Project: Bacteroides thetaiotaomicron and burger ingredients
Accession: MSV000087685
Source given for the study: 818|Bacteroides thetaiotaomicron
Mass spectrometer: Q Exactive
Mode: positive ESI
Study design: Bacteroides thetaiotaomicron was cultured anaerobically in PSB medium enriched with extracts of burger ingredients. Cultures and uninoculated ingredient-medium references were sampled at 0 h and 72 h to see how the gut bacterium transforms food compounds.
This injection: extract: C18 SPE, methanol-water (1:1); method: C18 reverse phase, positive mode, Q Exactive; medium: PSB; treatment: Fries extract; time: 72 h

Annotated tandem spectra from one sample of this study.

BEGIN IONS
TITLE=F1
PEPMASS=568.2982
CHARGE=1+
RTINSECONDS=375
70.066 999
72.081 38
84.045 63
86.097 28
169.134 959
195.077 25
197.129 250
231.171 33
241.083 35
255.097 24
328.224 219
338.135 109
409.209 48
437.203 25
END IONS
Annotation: Ion C26H42N5O9+, likely [M+H]+ of C26H41N5O9; structure open. Class: Polypeptides. Estimated probability 0.99.
Fragment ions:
- 409.209 = C19H29N4O6+
- 338.135 = C15H20N3O6+
- 328.224 = C16H30N3O4+
- 197.129 = C10H17N2O2+
- 169.134 = C9H17N2O+
- 84.045 = C4H6NO+
- 70.066 = C4H8N+
Chance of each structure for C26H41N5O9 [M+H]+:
- CC(C)CC(NC(=O)C(NC(=O)C1CCCN1C(=O)C(CCC(=O)O)NC(=O)C1CCC(=O)N1)C(C)C)C(=O)O (in silico) 12%
- none of these 88%

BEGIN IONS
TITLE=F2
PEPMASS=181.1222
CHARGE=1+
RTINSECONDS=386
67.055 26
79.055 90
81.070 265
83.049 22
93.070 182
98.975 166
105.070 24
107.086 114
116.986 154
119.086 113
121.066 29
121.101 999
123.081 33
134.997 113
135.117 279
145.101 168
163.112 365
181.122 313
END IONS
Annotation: Ion C11H17O2+, likely [M+H]+ of C11H16O2; structure open. Estimated probability 0.88.
Fragment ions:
- 181.122 = precursor
- 163.112 = C11H15O+
- 145.101 = C11H13+
- 135.117 = C10H15+
- 121.101 = C9H13+
- 119.086 = C9H11+
- 107.086 = C8H11+
- 93.070 = C7H9+
- 81.070 = C6H9+
- 79.055 = C6H7+

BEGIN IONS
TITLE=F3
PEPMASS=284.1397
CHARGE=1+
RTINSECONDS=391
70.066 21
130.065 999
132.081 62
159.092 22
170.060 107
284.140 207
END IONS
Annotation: Level 2: cyclo(L-Trp-L-Pro) | C16H17N3O2 | [M+H]+ | O=C1NC(Cc2c[nH]c3ccccc23)C(=O)N2CCCC12. (Carboxylic acids and derivatives).
Fragment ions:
- 284.140 = precursor
- 170.060 = C11H8NO+
- 159.092 = C10H11N2+ tryptophan immonium
- 132.081 = C9H10N+ from *Cc1c[nH]c2ccccc12
- 130.065 = C9H8N+ indolylmethyl (quinolinium)
- 70.066 = C4H8N+ pyrrolinium (proline/pyrrolidine immonium)

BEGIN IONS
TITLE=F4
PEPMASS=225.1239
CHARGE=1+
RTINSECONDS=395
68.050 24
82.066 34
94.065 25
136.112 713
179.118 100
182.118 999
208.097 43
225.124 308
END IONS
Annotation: Ion C11H17N2O3+, likely [M+H]+ of C11H16N2O3; structure open. Class: Carboxylic acids and derivatives. Estimated probability 0.98.
Fragment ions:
- 225.124 = precursor
- 208.097 = C11H14NO3+
- 182.118 = C10H16NO2+
- 179.118 = C10H15N2O+
- 136.112 = C9H14N+

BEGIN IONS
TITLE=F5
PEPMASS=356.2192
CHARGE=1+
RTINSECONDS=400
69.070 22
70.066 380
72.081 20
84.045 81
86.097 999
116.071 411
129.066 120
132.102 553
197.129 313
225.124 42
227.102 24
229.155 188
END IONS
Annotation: Composition C17H30N3O5+; not identified further. Estimated probability 1.00.
Fragment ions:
- 229.155 = C11H21N2O3+
- 225.124 = C11H17N2O3+
- 197.129 = C10H17N2O2+
- 132.102 = C6H14NO2+
- 129.066 = C5H9N2O2+
- 116.071 = C5H10NO2+
- 86.097 = C5H12N+
- 84.045 = C4H6NO+
- 70.066 = C4H8N+

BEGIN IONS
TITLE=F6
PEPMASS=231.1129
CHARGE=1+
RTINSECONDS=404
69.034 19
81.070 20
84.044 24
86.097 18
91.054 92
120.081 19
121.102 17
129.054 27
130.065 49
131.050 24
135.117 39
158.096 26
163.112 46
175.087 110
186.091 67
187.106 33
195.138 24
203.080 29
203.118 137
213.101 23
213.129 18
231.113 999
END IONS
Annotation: Composition C13H15N2O2+; not identified further. Estimated probability 0.99.
Fragment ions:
- 231.113 = precursor
- 203.118 = C12H15N2O+
- 186.091 = C12H12NO+
- 175.087 = C10H11N2O+
- 163.112 = C11H15O+
- 158.096 = C11H12N+
- 135.117 = C10H15+
- 131.050 = C9H7O+
- 130.065 = C9H8N+
- 121.102 = C9H13+
- 120.081 = C8H10N+
- 91.054 = C7H7+
- 84.044 = C4H6NO+
- 81.070 = C6H9+
- 69.034 = C4H5O+

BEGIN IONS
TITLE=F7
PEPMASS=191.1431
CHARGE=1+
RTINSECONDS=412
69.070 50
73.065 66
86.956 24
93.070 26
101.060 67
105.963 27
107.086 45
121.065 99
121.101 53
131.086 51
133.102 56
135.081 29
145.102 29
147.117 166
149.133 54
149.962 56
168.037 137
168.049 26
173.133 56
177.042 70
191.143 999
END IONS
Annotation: Composition C13H19O+; not identified further. Estimated probability 0.98.
Fragment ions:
- 191.143 = precursor
- 173.133 = C13H17+
- 149.133 = C11H17+
- 147.117 = C11H15+
- 145.102 = C11H13+
- 135.081 = C9H11O+
- 133.102 = C10H13+
- 131.086 = C10H11+
- 121.101 = C9H13+
- 121.065 = C8H9O+
- 107.086 = C8H11+
- 93.070 = C7H9+
- 73.065 = C4H9O+
- 69.070 = C5H9+
Chance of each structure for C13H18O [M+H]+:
- 3-propan-2-ylidenespiro[4.5]dec-9-en-8-one, CC(C)=C1CCC2(C=CC(=O)CC2)C1 6%
- 10,10-dimethyltricyclo[7.1.1.02,7]undec-2-en-4-one, CC1(C)C2CC3CCC(=O)C=C3C1C2 5%
- none of these 89%

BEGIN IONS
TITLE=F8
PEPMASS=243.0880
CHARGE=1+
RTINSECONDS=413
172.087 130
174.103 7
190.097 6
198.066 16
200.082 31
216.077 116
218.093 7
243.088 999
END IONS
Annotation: C12H10N4O2, seen as [M+H]+. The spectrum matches lumichrome, Cc1cc2nc3nc(O)nc(O)c3nc2cc1C (MSI level 2). Belongs to Pteridines and derivatives.
Fragment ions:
- 243.088 = precursor
- 216.077 = C11H10N3O2+
- 200.082 = C11H10N3O+
- 198.066 = C11H8N3O+
- 172.087 = C10H10N3+

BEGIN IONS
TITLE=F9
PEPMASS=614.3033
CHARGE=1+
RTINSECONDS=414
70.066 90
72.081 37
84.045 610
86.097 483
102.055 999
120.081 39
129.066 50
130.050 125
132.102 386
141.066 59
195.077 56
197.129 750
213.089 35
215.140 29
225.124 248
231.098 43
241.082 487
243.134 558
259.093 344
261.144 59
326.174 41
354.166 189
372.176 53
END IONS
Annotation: Ion C27H44N5O11+, likely [M+H]+ of C27H43N5O11; structure open. Class: Polypeptides. Estimated probability 0.96.
Fragment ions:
- 372.176 = C16H26N3O7+
- 354.166 = C16H24N3O6+
- 261.144 = C11H21N2O5+
- 259.093 = C10H15N2O6+
- 243.134 = C11H19N2O4+
- 241.082 = C10H13N2O5+
- 231.098 = C9H15N2O5+
- 225.124 = C11H17N2O3+
- 197.129 = C10H17N2O2+
- 195.077 = C9H11N2O3+
- 141.066 = C6H9N2O2+
- 132.102 = C6H14NO2+
- 130.050 = C5H8NO3+
- 129.066 = C5H9N2O2+
- 102.055 = C4H8NO2+
- 86.097 = C5H12N+
- 84.045 = C4H6NO+
- 70.066 = C4H8N+
Chance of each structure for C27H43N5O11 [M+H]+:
- CC(C)CC(NC(=O)C(CCC(=O)O)NC(=O)C(CCC(=O)O)NC(=O)C(CC(C)C)NC(=O)C1CCC(=O)N1)C(=O)O (in silico) 11%
- CCC(C)C(NC(=O)C(CCC(=O)O)NC(=O)C(CCC(=O)O)NC(=O)C(NC(=O)C1CCC(=O)N1)C(C)CC)C(=O)O (in silico) 5%
- none of these 84%

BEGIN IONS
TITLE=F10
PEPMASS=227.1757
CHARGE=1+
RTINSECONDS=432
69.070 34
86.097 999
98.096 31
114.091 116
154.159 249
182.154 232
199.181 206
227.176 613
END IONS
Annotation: Composition C12H23N2O2+; not identified further. Class: Carboxylic acids and derivatives. Estimated probability 1.00.
Fragment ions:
- 227.176 = precursor
- 199.181 = C11H23N2O+
- 182.154 = C11H20NO+
- 154.159 = C10H20N+
- 114.091 = C6H12NO+
- 86.097 = C5H12N+

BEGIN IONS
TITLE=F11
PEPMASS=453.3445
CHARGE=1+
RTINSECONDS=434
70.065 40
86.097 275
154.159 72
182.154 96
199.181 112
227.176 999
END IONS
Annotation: Composition C24H45N4O4+; not identified further. Class: Carboxylic acids and derivatives. Estimated probability 0.99.
Fragment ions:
- 227.176 = C12H23N2O2+
- 199.181 = C11H23N2O+
- 182.154 = C11H20NO+
- 154.159 = C10H20N+
- 86.097 = C5H12N+
- 70.065 = C4H8N+

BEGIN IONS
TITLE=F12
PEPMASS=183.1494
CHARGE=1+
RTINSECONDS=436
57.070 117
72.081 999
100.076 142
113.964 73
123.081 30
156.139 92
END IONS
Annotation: Composition C10H19N2O+; not identified further. Estimated probability 1.00.
Fragment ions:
- 156.139 = C9H18NO+
- 100.076 = C5H10NO+
- 72.081 = C4H10N+
- 57.070 = C4H9+

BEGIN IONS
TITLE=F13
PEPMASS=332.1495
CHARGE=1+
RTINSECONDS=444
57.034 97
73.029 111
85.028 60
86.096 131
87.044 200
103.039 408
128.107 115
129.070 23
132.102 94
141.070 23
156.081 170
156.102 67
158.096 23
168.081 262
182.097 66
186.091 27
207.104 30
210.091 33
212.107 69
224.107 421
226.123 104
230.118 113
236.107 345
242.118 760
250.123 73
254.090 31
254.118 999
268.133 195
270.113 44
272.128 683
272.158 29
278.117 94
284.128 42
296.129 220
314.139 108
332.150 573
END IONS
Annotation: Ion C18H22NO5+, likely [M+H]+ of C18H21NO5; structure open. Estimated probability 0.91.
Fragment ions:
- 332.150 = precursor
- 314.139 = C18H20NO4+
- 296.129 = C18H18NO3+
- 284.128 = C17H18NO3+
- 278.117 = C18H16NO2+
- 272.128 = C16H18NO3+
- 270.113 = C16H16NO3+
- 268.133 = C17H18NO2+
- 254.118 = C16H16NO2+
- 250.123 = C17H16NO+
- 242.118 = C15H16NO2+
- 236.107 = C16H14NO+
- 230.118 = C14H16NO2+
- 226.123 = C15H16NO+
- 224.107 = C15H14NO+
- 212.107 = C14H14NO+
- 182.097 = C13H12N+
- 168.081 = C12H10N+
- 156.102 = C8H14NO2+
- 156.081 = C11H10N+
- 132.102 = C6H14NO2+
- 128.107 = C7H14NO+
- 103.039 = C4H7O3+
- 87.044 = C4H7O2+
- 86.096 = C5H12N+
- 85.028 = C4H5O2+
- 73.029 = C3H5O2+
- 57.034 = C3H5O+

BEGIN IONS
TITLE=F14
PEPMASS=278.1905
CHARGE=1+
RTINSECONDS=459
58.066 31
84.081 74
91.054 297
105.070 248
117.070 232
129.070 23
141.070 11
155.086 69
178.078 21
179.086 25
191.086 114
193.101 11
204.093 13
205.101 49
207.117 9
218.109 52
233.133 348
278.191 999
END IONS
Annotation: [M+H]+ of Amitriptyline (C20H23N); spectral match. CN(C)CCC=C1c2ccccc2CCc2ccccc21. Class: Dibenzocycloheptenes.
Fragment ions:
- 278.191 = precursor
- 233.133 = C18H17+
- 218.109 = C17H14+•
- 207.117 = C16H15+ from *C=C1c2ccccc2CCc2ccccc21
- 205.101 = C16H13+ from *C=C1c2ccccc2CCc2ccccc21
- 193.101 = C15H13+
- 191.086 = C15H11+
- 179.086 = C14H11+
- 155.086 = C12H11+
- 141.070 = C11H9+
- 129.070 = C10H9+
- 117.070 = C9H9+
- 105.070 = C8H9+
- 91.054 = C7H7+ benzyl/tropylium
- 84.081 = C5H10N+
- 58.066 = C3H8N+ dimethyliminium

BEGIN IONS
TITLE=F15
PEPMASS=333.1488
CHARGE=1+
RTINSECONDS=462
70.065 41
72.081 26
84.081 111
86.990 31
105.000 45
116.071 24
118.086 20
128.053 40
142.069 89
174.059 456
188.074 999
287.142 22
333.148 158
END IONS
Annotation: Ion C14H25N2O5S+, likely [M+H]+ of C14H24N2O5S; structure open. Class: Carboxylic acids and derivatives. Estimated probability 0.98.
Fragment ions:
- 333.148 = precursor
- 188.074 = C8H14NO2S+
- 174.059 = C7H12NO2S+
- 142.069 = C7H12NS+
- 128.053 = C6H10NS+
- 105.000 = C3H5O2S+
- 84.081 = C5H10N+
- 70.065 = C4H8N+

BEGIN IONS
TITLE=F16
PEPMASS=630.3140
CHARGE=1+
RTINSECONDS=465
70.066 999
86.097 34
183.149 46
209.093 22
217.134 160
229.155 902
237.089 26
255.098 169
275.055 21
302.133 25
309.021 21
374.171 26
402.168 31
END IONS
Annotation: Unassigned.

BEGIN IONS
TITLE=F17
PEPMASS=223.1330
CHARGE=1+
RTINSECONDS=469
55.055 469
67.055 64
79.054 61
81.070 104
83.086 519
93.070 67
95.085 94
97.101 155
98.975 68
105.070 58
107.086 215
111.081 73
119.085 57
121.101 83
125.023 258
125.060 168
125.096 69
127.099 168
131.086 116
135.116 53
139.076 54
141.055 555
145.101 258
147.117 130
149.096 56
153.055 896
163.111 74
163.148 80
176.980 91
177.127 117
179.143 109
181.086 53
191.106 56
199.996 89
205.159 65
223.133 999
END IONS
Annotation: Composition C13H19O3+; not identified further. Estimated probability 0.99.
Fragment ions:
- 223.133 = precursor
- 191.106 = C12H15O2+
- 181.086 = C10H13O3+
- 179.143 = C12H19O+
- 177.127 = C12H17O+
- 163.111 = C11H15O+
- 153.055 = C8H9O3+
- 149.096 = C10H13O+
- 147.117 = C11H15+
- 145.101 = C11H13+
- 141.055 = C7H9O3+
- 139.076 = C8H11O2+
- 135.116 = C10H15+
- 131.086 = C10H11+
- 125.096 = C8H13O+
- 125.060 = C7H9O2+
- 125.023 = C6H5O3+
- 121.101 = C9H13+
- 119.085 = C9H11+
- 111.081 = C7H11O+
- 107.086 = C8H11+
- 105.070 = C8H9+
- 97.101 = C7H13+
- 95.085 = C7H11+
- 93.070 = C7H9+
- 83.086 = C6H11+
- 81.070 = C6H9+
- 79.054 = C6H7+
- 67.055 = C5H7+
- 55.055 = C4H7+

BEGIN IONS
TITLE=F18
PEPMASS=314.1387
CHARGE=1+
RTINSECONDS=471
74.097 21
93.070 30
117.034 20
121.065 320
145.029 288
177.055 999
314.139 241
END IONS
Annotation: feruloyltyramine, C18H19NO4, [M+H]+, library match (level 2). SMILES COc1cc(C=CC(=O)NCCc2ccc(O)cc2)ccc1O. Belongs to Benzenoids > Phenols.
Fragment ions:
- 314.139 = precursor
- 177.055 = C10H9O3+ feruloyl acylium
- 145.029 = C9H5O2+
- 121.065 = C8H9O+ from *CCc1ccc(O)cc1
- 117.034 = C8H5O+
- 93.070 = C7H9+
